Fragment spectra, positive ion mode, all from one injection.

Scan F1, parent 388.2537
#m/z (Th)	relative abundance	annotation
87.044	38
89.060	999	C4H9O2+ from *CCOCCO
107.070	23
133.086	602	C6H13O3+ from *CCOCCOCCO
177.112	165	C8H17O4+ from *CCOCCOCCOCCO
327.201	27
371.227	166	C16H35O9+ (NH3 lost)
Result: C16H34O9, seen as [M+NH4]+; assigned to Octaethylene glycol, OCCOCCOCCOCCOCCOCCOCCOCCO. Likely class: Organooxygen compounds. tR 2.5 min.
Candidates for C16H34O9 [M+NH4]+, with the chance of each: Octaethylene glycol, OCCOCCOCCOCCOCCOCCOCCOCCO (0.91) | something else (0.09)

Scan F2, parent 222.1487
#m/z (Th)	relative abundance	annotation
58.065	119	C3H8N+ (C10H12O2 lost)
66.958	57
67.082	53
87.044	308	C4H7O2+ (C9H13N lost)
136.112	558	C9H14N+ (C4H6O2 lost)
150.076	61
163.076	133	C10H11O2+ (C3H9N lost)
222.148	999	C13H20NO2+ precursor
Result: Ion formula C13H20NO2+; adduct and structure open. tR 2.0 min.

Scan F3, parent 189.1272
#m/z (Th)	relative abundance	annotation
105.070	53	C8H9+ (C5H8O lost)
119.085	77	C9H11+ (C4H6O lost)
131.085	44	C10H11+ (C3H6O lost)
143.085	44	C11H11+ (C2H6O lost)
145.101	98	C11H13+ (C2H4O lost)
147.081	74	C10H11O+ (C3H6 lost)
147.117	205	C11H15+ (C2H2O lost)
156.093	194	C12H12+•
159.116	108	C12H15+ (CH2O lost)
161.095	39	C11H13O+ (C2H4 lost)
161.132	39	C12H17+ (CO lost)
171.117	481	C13H15+ (H2O lost)
174.104	61	C12H14O+•
189.127	999	C13H17O+ precursor
Result: Ion formula C13H17O+; adduct and structure open. tR 2.3 min.

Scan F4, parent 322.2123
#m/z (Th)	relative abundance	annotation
70.065	33	C4H8N+
98.060	443	C5H8NO+
124.076	20
126.091	26
152.107	398	C9H14NO+ (C8H14N2O2 lost)
237.160	647	C13H21N2O2+ (C4H7NO lost)
322.212	999	C17H28N3O3+ precursor
Result: C17H28N3O3+; most likely C17H27N3O3 as [M+H]+. No structure assigned. tR 2.5 min.

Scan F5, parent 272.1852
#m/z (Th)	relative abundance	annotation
58.066	999	C3H8N+
81.070	97	C6H9+ (C8H17NO4 lost)
84.081	95	C5H10N+ (C9H16O4 lost)
115.039	71	C5H7O3+ (C9H19NO lost)
123.117	248	C9H15+ (C5H11NO4 lost)
133.049	30
140.143	109	C9H18N+ (C5H8O4 lost)
272.185	842	C14H26NO4+ precursor
Result: Ion formula C14H26NO4+; adduct and structure open. Likely class: Fatty Acyls. tR 2.2 min.

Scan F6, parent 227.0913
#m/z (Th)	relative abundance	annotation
109.065	80	C7H9O+ (C4H6O4 lost)
135.044	61	C8H7O2+ (C3H8O3 lost)
137.060	75	C8H9O2+ (C3H6O3 lost)
139.075	174	C8H11O2+ (C3H4O3 lost)
152.047	96
163.039	80	C9H7O3+ (C2H8O2 lost)
166.062	215	C9H10O3+•
167.070	999	C9H11O3+ (C2H4O2 lost)
178.062	712	C10H10O3+•
181.086	194	C10H13O3+ (CH2O2 lost)
183.065	88	C9H11O4+ (C2H4O lost)
195.065	209	C10H11O4+ (CH4O lost)
209.081	452	C11H13O4+ (H2O lost)
227.091	234	C11H15O5+ precursor
Result: C11H15O5+; most likely C11H14O5 as [M+H]+. No structure assigned. tR 2.1 min.

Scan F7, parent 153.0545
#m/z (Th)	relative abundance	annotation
79.054	48	C6H7+ (C2H2O3 lost)
82.041	41
93.070	72
95.012	74	C5H3O2+ (C3H6O lost)
95.049	481	C6H7O+ (C2H2O2 lost)
107.086	90
110.036	401	C6H6O2+•
111.044	53	C6H7O2+ (C2H2O lost)
111.080	83
111.968	54
125.060	999	C7H9O2+ (CO lost)
125.096	43
135.080	55
153.054	440	C8H9O3+ precursor
Result: Ion formula C8H9O3+; adduct and structure open. May be an in-source fragment. tR 2.2 min.

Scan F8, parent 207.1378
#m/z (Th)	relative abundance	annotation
81.070	77	C6H9+ (C7H10O2 lost)
85.028	890	C4H5O2+ (C9H14 lost)
107.086	67	C8H11+ (C5H8O2 lost)
109.101	223	C8H13+ (C5H6O2 lost)
119.085	65	C9H11+ (C4H8O2 lost)
121.101	154	C9H13+ (C4H6O2 lost)
123.117	999	C9H15+ (C4H4O2 lost)
125.059	112	C7H9O2+ (C6H10 lost)
145.101	67	C11H13+ (C2H6O2 lost)
147.080	92	C10H11O+ (C3H8O lost)
147.117	129	C11H15+ (C2H4O2 lost)
149.096	311	C10H13O+ (C3H6O lost)
189.127	170	C13H17O+ (H2O lost)
207.138	900	C13H19O2+ precursor
Result: Ion formula C13H19O2+; adduct and structure open. tR 2.3 min.

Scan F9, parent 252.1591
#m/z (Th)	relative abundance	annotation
107.144	59
120.081	49	C8H10N+ (C6H12O3 lost)
150.927	49
176.144	201	C12H18N+ (C2H4O3 lost)
204.138	770	C13H18NO+ (CH4O2 lost)
234.149	853	C14H20NO2+ (H2O lost)
252.159	999	C14H22NO3+ precursor
Result: Ion formula C14H22NO3+; adduct and structure open. tR 2.5 min.
Candidates for C14H21NO3 [M+H]+, with the chance of each: (2,3-dimethoxyphenyl)-piperidin-4-ylmethanol, COc1cccc(C(O)C2CCNCC2)c1OC (0.11) | CC(O)c1ccc(N2CC(CO)OCC2C)cc1 (0.03) | something else (0.86)

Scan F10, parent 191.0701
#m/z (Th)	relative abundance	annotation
103.054	43	C8H7+ (C3H4O3 lost)
105.070	75	C8H9+ (C3H2O3 lost)
119.085	41	C9H11+ (C2O3 lost)
131.085	80
132.057	55
133.065	44	C9H9O+ (C2H2O2 lost)
133.101	82
145.101	58
148.052	183	C9H8O2+•
160.052	60	C10H8O2+•
163.075	548	C10H11O2+ (CO lost)
173.132	47
176.047	73	C10H8O3+•
191.070	999	C11H11O3+ precursor
Result: Ion formula C11H11O3+; adduct and structure open. Likely class: Cinnamic acids and derivatives. tR 2.6 min.

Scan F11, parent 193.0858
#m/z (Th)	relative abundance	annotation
91.054	75	C7H7+ (C4H6O3 lost)
93.070	65	C7H9+ (C4H4O3 lost)
105.070	189	C8H9+ (C3H4O3 lost)
107.085	49	C8H11+ (C3H2O3 lost)
119.049	55	C8H7O+ (C3H6O2 lost)
121.065	100	C8H9O+ (C3H4O2 lost)
133.065	137	C9H9O+ (C2H4O2 lost)
133.101	82
135.080	289	C9H11O+ (C2H2O2 lost)
147.080	56	C10H11O+ (CH2O2 lost)
150.068	94	C9H10O2+•
151.075	60	C9H11O2+ (C2H2O lost)
161.060	102	C10H9O2+ (CH4O lost)
193.086	999	C11H13O3+ precursor
Result: Ion formula C11H13O3+; adduct and structure open. tR 2.2 min.

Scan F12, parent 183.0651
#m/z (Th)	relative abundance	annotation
67.054	34	C5H7+ (C4H4O4 lost)
95.049	786	C6H7O+ (C3H4O3 lost)
105.045	36
123.044	999	C7H7O2+ (C2H4O2 lost)
140.047	286	C7H8O3+•
155.070	290	C8H11O3+ (CO lost)
183.065	66	C9H11O4+ precursor
Result: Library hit: Syringaldehyde; C9H10O4; [M+H]+; COc1cc(C=O)cc(OC)c1O. Stereochemistry is not determined. Compound class: Phenols. tR 2.6 min.

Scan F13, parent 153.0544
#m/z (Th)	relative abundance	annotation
67.054	72	C5H7+ (C3H2O3 lost)
79.054	113	C6H7+ (C2H2O3 lost)
82.041	82
93.070	146
95.049	119	C6H7O+ (C2H2O2 lost)
107.086	145
110.036	350	C6H6O2+•
111.044	151	C6H7O2+ (C2H2O lost)
111.081	90
111.968	120
125.060	999	C7H9O2+ (CO lost)
129.979	94
135.081	74
153.054	486	C8H9O3+ precursor
Result: Ion formula C8H9O3+; adduct and structure open. May be an in-source fragment. tR 1.8 min.

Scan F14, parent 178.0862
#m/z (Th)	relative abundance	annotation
50.050	52
56.965	65
58.066	169	C3H8N+ (C7H4O2 lost)
91.054	195	C7H7+ (C3H5NO2 lost)
116.869	64
119.049	672	C8H7O+ (C2H5NO lost)
132.080	74	C9H10N+ (CH2O2 lost)
134.096	74	C9H12N+ (CO2 lost)
145.023	127
147.044	159	C9H7O2+ (CH5N lost)
159.020	129
160.075	717	C10H10NO+ (H2O lost)
168.026	134
178.086	999	C10H12NO2+ precursor
Result: Ion formula C10H12NO2+; adduct and structure open. tR 1.7 min.

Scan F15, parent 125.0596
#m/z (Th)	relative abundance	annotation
55.935	172
56.965	25
65.039	20	C5H5+ (C2H4O2 lost)
79.054	100	C6H7+ (CH2O2 lost)
84.960	163
97.008	84
97.065	44	C6H9O+ (CO lost)
102.970	40
107.049	248	C7H7O+ (H2O lost)
110.036	138	C6H6O2+•
111.044	37	C6H7O2+ (CH2 lost)
116.972	19
120.981	19
125.060	999	C7H9O2+ precursor
Result: Ion formula C7H9O2+; adduct and structure open. Likely class: Phenols. tR 1.8 min.
Candidates for C7H8O2 [M+H]+, with the chance of each: Guaiacol, COc1ccccc1O (0.17) | 4-Methylcatechol, Cc1ccc(O)c(O)c1 (0.05) | Methylhydroquinone, Cc1cc(O)ccc1O (0.04) | 4-Methoxyphenol, COc1ccc(O)cc1 (0.04) | 3-methylcatechol, Cc1cccc(O)c1O (0.03) | something else (0.67)

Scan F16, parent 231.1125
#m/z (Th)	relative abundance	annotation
74.024	72	C2H4NO2+ (C11H11N lost)
84.960	108
102.055	47	C4H8NO2+ (C9H7N lost)
130.065	257	C9H8N+ indolylmethyl (quinolinium)
143.074	47
144.080	185	C10H10N+ (C3H5NO2 lost)
146.060	278	C9H8NO+ (C4H7NO lost)
154.065	73	C11H8N+ (C2H7NO2 lost)
158.096	999	C11H12N+ (C2H3NO2 lost)
168.081	173	C12H10N+ (CH5NO2 lost)
188.070	419	C11H10NO2+ (C2H5N lost)
192.910	114
214.087	250	C13H12NO2+ (NH3 lost)
231.112	153	C13H15N2O2+ precursor
Result: Level 2: Tetrahydroharman-3-carboxylic acid | C13H14N2O2 | [M+H]+ | CC1NC(C(=O)O)Cc2c1[nH]c1ccccc21. (Harmala alkaloids). tR 1.8 min.

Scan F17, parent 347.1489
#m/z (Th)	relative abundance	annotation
107.049	200	C7H7O+
121.065	262	C8H9O+
129.069	167	C10H9+
137.059	203	C8H9O2+
147.044	619	C9H7O2+
147.080	154	C10H11O+
149.060	334	C9H9O2+ (C10H14O4 lost)
153.054	243	C8H9O3+ (C11H14O3 lost)
167.070	882	C9H11O3+ (C10H12O3 lost)
175.075	999	C11H11O2+ (C8H12O4 lost)
181.086	972	C10H13O3+ (C9H10O3 lost)
207.065	215	C11H11O4+ (C8H12O2 lost)
301.108	235
329.138	149	C19H21O5+ (H2O lost)
Result: Ion formula C19H23O6+; adduct and structure open. tR 2.6 min.

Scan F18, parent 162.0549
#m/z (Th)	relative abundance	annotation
61.885	22
89.087	25
105.033	101	C7H5O+ (C2H3NO lost)
116.049	58	C8H6N+ (CH2O2 lost)
134.060	203	C8H8NO+ (CO lost)
144.044	113	C9H6NO+ (H2O lost)
162.055	999	C9H8NO2+ precursor
Result: C9H8NO2+; most likely C9H7NO2 as [M+H]+. No structure assigned. tR 1.8 min.

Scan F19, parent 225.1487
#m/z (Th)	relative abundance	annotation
81.070	129	C6H9+ (C7H12O3 lost)
85.028	999	C4H5O2+ (C9H16O lost)
95.085	67	C7H11+ (C6H10O3 lost)
99.044	64	C5H7O2+ (C8H14O lost)
105.070	71	C8H9+ (C5H12O3 lost)
107.085	124	C8H11+ (C5H10O3 lost)
109.101	94	C8H13+ (C5H8O3 lost)
121.101	121	C9H13+ (C4H8O3 lost)
123.117	929	C9H15+ (C4H6O3 lost)
125.060	101	C7H9O2+ (C6H12O lost)
147.117	82	C11H15+ (C2H6O3 lost)
149.096	145	C10H13O+ (C3H8O2 lost)
189.127	113	C13H17O+ (2 H2O lost)
207.137	115
Result: Ion formula C13H21O3+; adduct and structure open. tR 2.3 min.

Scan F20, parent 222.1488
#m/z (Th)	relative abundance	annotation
70.062	21
78.019	21
87.044	26	C4H7O2+ (C9H13N lost)
106.066	23
119.049	26	C8H7O+ (C5H13NO lost)
134.058	24
150.128	43	C10H16N+ (C3H4O2 lost)
163.075	32	C10H11O2+ (C3H9N lost)
176.143	38	C12H18N+ (CH2O2 lost)
178.122	114	C11H16NO+ (C2H4O lost)
204.138	371	C13H18NO+ (H2O lost)
204.182	27
211.018	29
222.149	999	C13H20NO2+ precursor
Result: Ion formula C13H20NO2+; adduct and structure open. tR 2.6 min.

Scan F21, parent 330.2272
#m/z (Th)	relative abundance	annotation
76.076	96	C3H10NO+
81.070	80	C6H9+
84.081	56	C5H10N+
95.085	20
115.039	54	C5H7O3+
116.107	999	C6H14NO+
123.117	264	C9H15+
133.049	22
142.123	50	C8H16NO+ (C9H16O4 lost)
330.227	392	C17H32NO5+ precursor
Result: C17H32NO5+; most likely C17H31NO5 as [M+H]+. No structure assigned. Likely class: Fatty Acyls. tR 2.6 min.
Candidates for C17H31NO5 [M+H]+, with the chance of each: COCCN1C(C)(C)CC(OC(=O)CCCC(=O)O)CC1(C)C (in silico) (0.09) | COCCN1C(C)(C)CC(OC(=O)CCC(=O)OC)CC1(C)C (in silico) (0.06) | something else (0.85)

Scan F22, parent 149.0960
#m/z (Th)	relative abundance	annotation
93.070	20
95.049	33
105.033	999	C7H5O+ (C3H8 lost)
121.065	20
121.101	33
131.085	22
149.096	134	C10H13O+ precursor
Result: Ion formula C10H13O+; adduct and structure open. tR 2.4 min.

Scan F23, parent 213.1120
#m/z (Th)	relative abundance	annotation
72.081	30
79.054	22
86.096	35
94.065	22
103.054	32
105.070	29
107.049	431	C7H7O+ (C4H10O3 lost)
119.060	23
135.080	161	C9H11O+ (C2H6O3 lost)
163.075	325	C10H11O2+ (CH6O2 lost)
167.070	999	C9H11O3+ (C2H6O lost)
180.077	22
195.090	75
195.102	97	C11H15O3+ (H2O lost)
Result: Ion formula C11H17O4+; adduct and structure open. Likely class: Phenols. tR 2.5 min.

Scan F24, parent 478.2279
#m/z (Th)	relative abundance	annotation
69.034	360	C4H5O+
85.028	349	C4H5O2+
87.044	440	C4H7O2+
97.028	604	C5H5O2+
107.049	706	C7H7O+
115.039	999	C5H7O3+
133.049	794	C5H9O4+
145.050	136	C6H9O4+
149.060	382	C9H9O2+
149.096	350	C10H13O+
150.076	152	C5H12NO4+
173.096	163	C12H13O+
191.106	170	C12H15O2+
245.117	153	C15H17O3+
Result: C21H32O11, [M+NH4]+, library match (level 2). SMILES CC(CCc1ccc(O)cc1)OC1OC(COC2OCC(O)(CO)C2O)C(O)C(O)C1O Stereochemistry is not determined. (Fatty Acyls). tR 2.6 min.

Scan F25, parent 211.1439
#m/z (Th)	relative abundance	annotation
56.965	21
95.049	41	C6H7O+ (C5H12N2O lost)
98.060	102	C5H8NO+ (C6H11NO lost)
99.044	157	C5H7O2+ (C6H12N2 lost)
109.065	45	C7H9O+ (C4H10N2O lost)
126.091	952	C7H12NO+ (C4H7NO lost)
153.091	29
165.139	22
169.122	42	C10H17O2+ (CH2N2 lost)
176.038	31
193.134	201	C11H17N2O+ (H2O lost)
211.144	999	C11H19N2O2+ precursor
Result: C11H19N2O2+; most likely C11H18N2O2 as [M+H]+. No structure assigned. Likely class: Pyrrolidines. tR 1.9 min.
Candidates for C11H18N2O2 [M+H]+, with the chance of each: 1-[3-(2-oxopyrrolidin-1-yl)propyl]pyrrolidin-2-one, O=C1CCCN1CCCN1CCCC1=O (0.43) | 2-methyl-N-[3-(2-oxopyrrolidin-1-yl)propyl]prop-2-enamide, C=C(C)C(=O)NCCCN1CCCC1=O (0.04) | something else (0.53)

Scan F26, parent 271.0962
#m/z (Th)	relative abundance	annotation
91.054	105	C7H7+ (C9H8O4 lost)
107.049	243	C7H7O+ (C9H8O3 lost)
119.049	135	C8H7O+ (C8H8O3 lost)
153.070	137	C12H9+ (C4H6O4 lost)
155.085	142	C12H11+ (C4H4O4 lost)
165.070	644	C13H9+ (C3H6O4 lost)
181.064	99	C13H9O+ (C3H6O3 lost)
183.080	589	C13H11O+ (C3H4O3 lost)
193.063	304
211.075	642	C14H11O2+ (C2H4O2 lost)
221.060	204	C15H9O2+ (CH6O2 lost)
239.071	102	C15H11O3+ (CH4O lost)
250.077	96
271.096	999	C16H15O4+ precursor
Result: C16H15O4+; most likely C16H14O4 as [M+H]+. No structure assigned. Likely class: Stilbenes. tR 2.6 min.
Candidates for C16H14O4 [M+H]+, with the chance of each: COc1cc(C=Cc2ccc(O)c(C=O)c2)ccc1O (0.12) | COc1cc(C=Cc2ccc(O)cc2)cc(C=O)c1O (in silico) (0.05) | something else (0.83)

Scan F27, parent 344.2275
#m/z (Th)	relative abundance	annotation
87.044	25
89.060	999	C4H9O2+ from *CCOCCO
107.070	27
133.086	607	C6H13O3+ from *CCOCCOCCO
177.112	148	C8H17O4+ from *CCOCCOCCOCCO
221.138	24
239.149	30
283.175	23
327.201	236	C14H31O8+ (NH3 lost)
Result: C14H30O8, seen as [M+NH4]+; assigned to heptaethylene glycol, OCCOCCOCCOCCOCCOCCOCCO. Likely class: Organooxygen compounds. tR 2.2 min.
Candidates for C14H30O8 [M+NH4]+, with the chance of each: heptaethylene glycol, OCCOCCOCCOCCOCCOCCOCCO (0.96) | something else (0.04)

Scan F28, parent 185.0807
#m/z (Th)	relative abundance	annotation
110.036	59
111.044	31	C6H7O2+ (C3H6O2 lost)
125.060	461	C7H9O2+ (C2H4O2 lost)
126.092	25
139.039	48	C7H7O3+ (C2H6O lost)
153.055	999	C8H9O3+ (CH4O lost)
154.062	301	C8H10O3+•
170.057	61
185.081	308	C9H13O4+ precursor
Result: Putatively 3,4,5-Trimethoxyphenol (C9H12O4, [M+H]+): COc1cc(O)cc(OC)c1OC. Belongs to Benzenoids > Phenols. tR 1.7 min.

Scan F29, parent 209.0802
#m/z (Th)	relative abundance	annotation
121.065	143	C8H9O+ (C3H4O3 lost)
123.081	89	C8H11O+ (C3H2O3 lost)
125.060	92	C7H9O2+ (C4H4O2 lost)
149.059	156	C9H9O2+ (C2H4O2 lost)
149.096	166
151.075	94	C9H11O2+ (C2H2O2 lost)
166.062	292	C9H10O3+•
177.055	279	C10H9O3+ (CH4O lost)
178.063	999	C10H10O3+•
179.034	131	C9H7O4+ (C2H6 lost)
181.086	309	C10H13O3+ (CO lost)
191.106	117
194.057	583	C10H10O4+•
209.079	919	C11H13O4+ precursor
Result: Ion formula C11H13O4+; adduct and structure open. tR 2.1 min.

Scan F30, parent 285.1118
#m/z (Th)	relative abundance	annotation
57.070	33
110.001	33
161.059	185	C10H9O2+ (C7H8O2 lost)
165.069	45
221.060	195	C15H9O2+ (C2H8O2 lost)
225.091	560	C15H13O2+ (C2H4O2 lost)
235.074	32
249.161	63
253.086	999	C16H13O3+ (CH4O lost)
254.094	37
267.170	144
270.901	38
280.058	33
285.112	793	C17H17O4+ precursor
Result: Ion formula C17H17O4+; adduct and structure open. tR 2.0 min.

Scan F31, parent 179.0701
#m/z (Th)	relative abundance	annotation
83.049	65	C5H7O+ (C5H4O2 lost)
91.054	71	C7H7+ (C3H4O3 lost)
95.086	27
105.070	29
107.085	28
119.049	519	C8H7O+ (C2H4O2 lost)
133.101	66
137.060	31
137.096	50
147.044	999	C9H7O2+ (CH4O lost)
151.039	409	C8H7O3+ (C2H4 lost)
151.075	37
161.096	48
179.070	204	C10H11O3+ precursor
Result: Ion formula C10H11O3+; adduct and structure open. tR 2.0 min.

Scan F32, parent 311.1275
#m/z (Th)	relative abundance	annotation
62.052	35
70.066	42
73.023	34
211.075	999	C14H11O2+ (C5H8O2 lost)
213.842	42
225.091	129	C15H13O2+ (C4H6O2 lost)
241.738	45
249.090	51	C17H13O2+ (C2H6O2 lost)
253.085	181	C16H13O3+ (C3H6O lost)
271.844	51
275.107	74	C19H15O2+ (2 H2O lost)
295.872	63
Result: Ion formula C19H19O4+; adduct and structure open. tR 2.3 min.

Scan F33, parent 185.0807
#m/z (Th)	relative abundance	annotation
110.036	60
125.060	430	C7H9O2+ (C2H4O2 lost)
139.039	40	C7H7O3+ (C2H6O lost)
153.054	999	C8H9O3+ (CH4O lost)
154.062	297	C8H10O3+•
170.057	53
185.081	312	C9H13O4+ precursor
Result: Putatively 3,4,5-Trimethoxyphenol (C9H12O4, [M+H]+): COc1cc(O)cc(OC)c1OC. (Benzenoids > Phenols). tR 2.1 min.

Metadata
Source given for the study: environmental samples
Instrument: Q Exactive
Preparation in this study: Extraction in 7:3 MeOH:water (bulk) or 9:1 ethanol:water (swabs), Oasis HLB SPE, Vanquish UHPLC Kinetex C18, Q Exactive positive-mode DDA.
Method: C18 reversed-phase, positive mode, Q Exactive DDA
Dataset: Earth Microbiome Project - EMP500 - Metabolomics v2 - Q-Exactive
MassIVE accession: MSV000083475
